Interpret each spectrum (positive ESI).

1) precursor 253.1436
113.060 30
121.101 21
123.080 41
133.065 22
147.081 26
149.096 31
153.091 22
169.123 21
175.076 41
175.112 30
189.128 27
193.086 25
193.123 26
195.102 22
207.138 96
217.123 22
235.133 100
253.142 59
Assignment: Unknown. RT = 5.9 min

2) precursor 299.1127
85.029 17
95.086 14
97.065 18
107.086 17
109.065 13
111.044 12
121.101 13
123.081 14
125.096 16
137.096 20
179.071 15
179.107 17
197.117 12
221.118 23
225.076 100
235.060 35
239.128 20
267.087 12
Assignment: Ion formula C14H19O7+; adduct and structure open. RT = 5.9 min

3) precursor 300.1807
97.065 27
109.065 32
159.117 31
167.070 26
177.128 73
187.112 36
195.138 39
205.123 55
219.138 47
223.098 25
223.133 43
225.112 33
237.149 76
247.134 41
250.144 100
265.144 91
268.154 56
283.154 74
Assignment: Fragment formulas: 265.144 C15H21O4+, 250.144 C14H20NO3+, 237.149 C14H21O3+. Ion formula C15H26NO5+; adduct and structure open. RT = 5.9 min

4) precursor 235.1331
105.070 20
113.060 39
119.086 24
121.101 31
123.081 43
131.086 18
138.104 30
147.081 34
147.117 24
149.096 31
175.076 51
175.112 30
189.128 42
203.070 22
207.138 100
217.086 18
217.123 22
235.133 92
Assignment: Assigned ions: 207.138 C13H19O2+, 189.128 C13H17O+, 175.076 C11H11O2+, 113.060 C6H9O2+. Ion formula C14H19O3+; adduct and structure open. RT = 5.9 min

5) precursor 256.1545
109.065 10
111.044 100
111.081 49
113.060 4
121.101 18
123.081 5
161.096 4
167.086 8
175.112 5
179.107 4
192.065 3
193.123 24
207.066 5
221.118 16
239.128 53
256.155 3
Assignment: Peaks explained: 239.128 C13H19O4+, 221.118 C13H17O3+, 193.123 C12H17O2+, 111.081 C7H11O+, 111.044 C6H7O2+, 109.065 C7H9O+. C13H22NO4+; most likely C13H18O4 as [M+NH4]+. No structure assigned. RT = 5.9 min

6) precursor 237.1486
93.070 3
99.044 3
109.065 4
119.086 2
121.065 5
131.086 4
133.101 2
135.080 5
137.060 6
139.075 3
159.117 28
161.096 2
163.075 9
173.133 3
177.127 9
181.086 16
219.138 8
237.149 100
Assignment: Assigned ions: 219.138 C14H19O2+, 181.086 C10H13O3+, 177.127 C12H17O+, 163.075 C10H11O2+, 159.117 C12H15+, 137.060 C8H9O2+. Ion formula C14H21O3+; adduct and structure open. RT = 6.0 min

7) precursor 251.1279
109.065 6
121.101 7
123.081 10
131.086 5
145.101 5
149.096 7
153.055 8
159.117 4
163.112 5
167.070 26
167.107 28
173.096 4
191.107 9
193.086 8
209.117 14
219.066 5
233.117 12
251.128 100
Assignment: Peaks explained: 167.107 C10H15O2+, 167.070 C9H11O3+. Ion formula C14H19O4+; adduct and structure open. RT = 6.0 min

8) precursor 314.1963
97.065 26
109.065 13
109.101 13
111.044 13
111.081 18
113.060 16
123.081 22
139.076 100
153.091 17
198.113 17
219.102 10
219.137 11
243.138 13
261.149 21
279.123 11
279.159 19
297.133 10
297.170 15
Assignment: Fragments: 279.159 C16H23O4+, 261.149 C16H21O3+, 139.076 C8H11O2+, 97.065 C6H9O+. Ion formula C16H28NO5+; adduct and structure open. RT = 6.0 min

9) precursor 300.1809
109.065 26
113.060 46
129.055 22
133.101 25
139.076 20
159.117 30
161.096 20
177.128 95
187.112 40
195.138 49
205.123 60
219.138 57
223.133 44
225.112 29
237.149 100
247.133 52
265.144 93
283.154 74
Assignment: Fragment formulas: 265.144 C15H21O4+, 237.149 C14H21O3+, 177.128 C12H17O+. C15H26NO5+; most likely C15H22O5 as [M+NH4]+. No structure assigned. RT = 6.1 min.
Structure candidates for C15H22O5 [M+NH4]+, most likely first: 0.06 artemisinin, CC1CCC2C(C)C(=O)OC3OC4(C)CCC1C32OO4; 0.04 3,4-dimethyl-5-carboxyethyl-2-furanhexanoic acid, Cc1c(CCCCCC(=O)O)oc(CCC(=O)O)c1C; 0.90 something else

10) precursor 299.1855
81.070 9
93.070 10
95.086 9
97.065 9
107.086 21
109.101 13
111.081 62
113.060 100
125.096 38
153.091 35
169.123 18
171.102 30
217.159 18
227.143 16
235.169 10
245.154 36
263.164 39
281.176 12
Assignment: Fragment formulas: 113.060 C6H9O2+, 111.081 C7H11O+. Ion formula C16H27O5+; adduct and structure open. RT = 6.1 min

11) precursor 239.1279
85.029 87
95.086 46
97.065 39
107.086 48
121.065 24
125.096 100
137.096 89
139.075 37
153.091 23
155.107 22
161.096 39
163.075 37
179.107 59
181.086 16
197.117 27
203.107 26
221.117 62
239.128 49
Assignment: Assigned ions: 221.117 C13H17O3+, 179.107 C11H15O2+, 125.096 C8H13O+, 85.029 C4H5O2+. Ion formula C13H19O4+; adduct and structure open. RT = 6.1 min

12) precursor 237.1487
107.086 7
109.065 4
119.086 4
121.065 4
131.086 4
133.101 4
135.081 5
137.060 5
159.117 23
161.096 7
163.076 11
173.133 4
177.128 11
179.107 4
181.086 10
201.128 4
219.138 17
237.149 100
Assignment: Peaks explained: 219.138 C14H19O2+, 181.086 C10H13O3+, 177.128 C12H17O+, 163.076 C10H11O2+, 159.117 C12H15+, 107.086 C8H11+. Ion formula C14H21O3+; adduct and structure open. RT = 6.1 min

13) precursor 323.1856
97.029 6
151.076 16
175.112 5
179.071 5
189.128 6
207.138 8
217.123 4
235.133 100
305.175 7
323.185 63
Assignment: Main product ions: 305.175 C18H25O4+, 235.133 C14H19O3+, 207.138 C13H19O2+, 151.076 C9H11O2+. Ion formula C18H27O5+; adduct and structure open. RT = 6.1 min

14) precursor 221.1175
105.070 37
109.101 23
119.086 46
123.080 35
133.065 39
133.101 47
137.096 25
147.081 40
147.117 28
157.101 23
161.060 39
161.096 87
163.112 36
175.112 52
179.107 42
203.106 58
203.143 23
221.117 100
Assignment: Ion formula C13H17O3+; adduct and structure open. Co-elutes with scan 11, which gives this ion as a fragment: possibly formed in the source. RT = 6.1 min

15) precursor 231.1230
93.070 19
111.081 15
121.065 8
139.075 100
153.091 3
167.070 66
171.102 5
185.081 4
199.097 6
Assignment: Main product ions: 167.070 C9H11O3+, 139.075 C8H11O2+, 111.081 C7H11O+, 93.070 C7H9+. C11H19O5+; most likely C11H18O5 as [M+H]+. No structure assigned. RT = 6.1 min.
Structure candidates for C11H18O5 [M+H]+, most likely first: 0.18 dimethyl 4-oxononanedioate, COC(=O)CCCCC(=O)CCC(=O)OC; 0.82 something else

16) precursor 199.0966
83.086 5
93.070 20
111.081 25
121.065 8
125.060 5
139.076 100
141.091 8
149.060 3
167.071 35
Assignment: Fragments: 167.071 C9H11O3+, 139.076 C8H11O2+. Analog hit: 2,6-Dimethoxy-4-methylphenol | COc1cc(C)cc(OC)c1O | [M+H]+ | delta +30.0106 | +CH2O. (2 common, 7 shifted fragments) Ion C10H15O4+, neutral C10H14O4. Treat the relationship as a lead only. RT = 6.2 min

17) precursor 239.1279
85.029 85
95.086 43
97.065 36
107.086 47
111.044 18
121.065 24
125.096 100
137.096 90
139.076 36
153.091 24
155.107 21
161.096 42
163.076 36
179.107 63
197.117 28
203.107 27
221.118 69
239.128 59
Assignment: Ion formula C13H19O4+; adduct and structure open. RT = 6.2 min

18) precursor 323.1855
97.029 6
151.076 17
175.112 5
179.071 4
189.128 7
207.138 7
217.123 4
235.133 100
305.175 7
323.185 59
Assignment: Fragment formulas: 305.175 C18H25O4+, 235.133 C14H19O3+, 151.076 C9H11O2+. Ion formula C18H27O5+; adduct and structure open. RT = 6.2 min

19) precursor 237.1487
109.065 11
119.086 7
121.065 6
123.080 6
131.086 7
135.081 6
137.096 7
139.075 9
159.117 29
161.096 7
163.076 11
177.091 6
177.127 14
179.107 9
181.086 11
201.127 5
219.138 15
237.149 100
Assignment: Main product ions: 219.138 C14H19O2+, 181.086 C10H13O3+, 177.127 C12H17O+, 163.076 C10H11O2+, 159.117 C12H15+, 109.065 C7H9O+. Ion formula C14H21O3+; adduct and structure open. RT = 6.2 min

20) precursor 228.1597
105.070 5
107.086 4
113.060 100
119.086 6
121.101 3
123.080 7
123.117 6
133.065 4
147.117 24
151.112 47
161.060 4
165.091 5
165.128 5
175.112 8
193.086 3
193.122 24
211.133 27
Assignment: Fragment formulas: 211.133 C12H19O3+, 193.122 C12H17O2+, 175.112 C12H15O+, 151.112 C10H15O+, 147.117 C11H15+, 113.060 C6H9O2+. Ion formula C12H22NO3+; adduct and structure open. RT = 6.2 min

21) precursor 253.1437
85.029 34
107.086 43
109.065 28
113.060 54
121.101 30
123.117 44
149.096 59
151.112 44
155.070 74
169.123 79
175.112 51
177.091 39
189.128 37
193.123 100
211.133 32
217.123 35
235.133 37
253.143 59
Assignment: Main product ions: 193.123 C12H17O2+, 169.123 C10H17O2+, 155.070 C8H11O3+. Ion formula C14H21O4+; adduct and structure open. RT = 6.2 min

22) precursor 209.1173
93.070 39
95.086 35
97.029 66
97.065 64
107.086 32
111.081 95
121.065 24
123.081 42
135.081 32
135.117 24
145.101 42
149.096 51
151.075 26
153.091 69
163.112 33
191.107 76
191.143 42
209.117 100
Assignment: Assigned ions: 191.107 C12H15O2+, 153.091 C9H13O2+, 111.081 C7H11O+. Ion formula C12H17O3+; adduct and structure open. RT = 6.2 min

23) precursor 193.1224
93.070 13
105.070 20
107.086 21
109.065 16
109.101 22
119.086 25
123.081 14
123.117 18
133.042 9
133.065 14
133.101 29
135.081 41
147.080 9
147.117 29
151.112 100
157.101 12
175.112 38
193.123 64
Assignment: Ion formula C12H17O2+; adduct and structure open. RT = 6.2 min

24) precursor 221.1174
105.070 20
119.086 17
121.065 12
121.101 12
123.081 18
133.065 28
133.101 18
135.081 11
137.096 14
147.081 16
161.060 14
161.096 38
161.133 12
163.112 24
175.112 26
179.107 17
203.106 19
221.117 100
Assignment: Peaks explained: 175.112 C12H15O+, 161.096 C11H13O+, 133.065 C9H9O+. Ion formula C13H17O3+; adduct and structure open. RT = 6.3 min

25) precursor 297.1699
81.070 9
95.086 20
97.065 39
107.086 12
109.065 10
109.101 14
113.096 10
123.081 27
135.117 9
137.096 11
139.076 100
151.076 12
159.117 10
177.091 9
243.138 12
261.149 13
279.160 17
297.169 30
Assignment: Fragment formulas: 139.076 C8H11O2+, 97.065 C6H9O+. Ion formula C16H25O5+; adduct and structure open. RT = 6.3 min

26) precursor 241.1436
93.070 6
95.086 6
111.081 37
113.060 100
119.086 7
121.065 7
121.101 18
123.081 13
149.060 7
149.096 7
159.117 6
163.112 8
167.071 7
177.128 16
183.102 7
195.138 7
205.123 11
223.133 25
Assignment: Assigned ions: 223.133 C13H19O3+, 205.123 C13H17O2+, 177.128 C12H17O+, 163.112 C11H15O+, 113.060 C6H9O2+, 111.081 C7H11O+. Ion formula C13H21O4+; adduct and structure open. RT = 6.3 min

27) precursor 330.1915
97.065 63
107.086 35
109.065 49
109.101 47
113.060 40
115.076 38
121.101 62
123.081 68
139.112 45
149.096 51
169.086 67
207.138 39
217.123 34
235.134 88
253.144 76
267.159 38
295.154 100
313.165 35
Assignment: Fragments: 295.154 C16H23O5+, 235.134 C14H19O3+. C16H28NO6+; most likely C16H24O6 as [M+NH4]+. No structure assigned. RT = 6.3 min

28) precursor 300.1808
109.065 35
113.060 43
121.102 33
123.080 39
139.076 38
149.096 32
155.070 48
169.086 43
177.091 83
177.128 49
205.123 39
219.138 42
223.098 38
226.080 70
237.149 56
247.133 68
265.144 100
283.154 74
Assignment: Main product ions: 283.154 C15H23O5+, 265.144 C15H21O4+. C15H26NO5+; most likely C15H22O5 as [M+NH4]+. No structure assigned. RT = 6.3 min

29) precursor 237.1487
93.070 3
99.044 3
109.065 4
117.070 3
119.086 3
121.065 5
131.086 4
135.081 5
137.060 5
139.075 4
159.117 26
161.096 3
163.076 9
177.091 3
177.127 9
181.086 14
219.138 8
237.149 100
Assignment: Fragment formulas: 181.086 C10H13O3+, 177.127 C12H17O+, 163.076 C10H11O2+, 159.117 C12H15+. Ion formula C14H21O3+; adduct and structure open. RT = 6.3 min

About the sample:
Organism: Pseudo-nitzschia cuspidata
MS platform: Q Exactive
Treatment: jasmonic acid
Method: Q Exactive
Dataset: 220420 PcuspJA EnvMetabOrbi
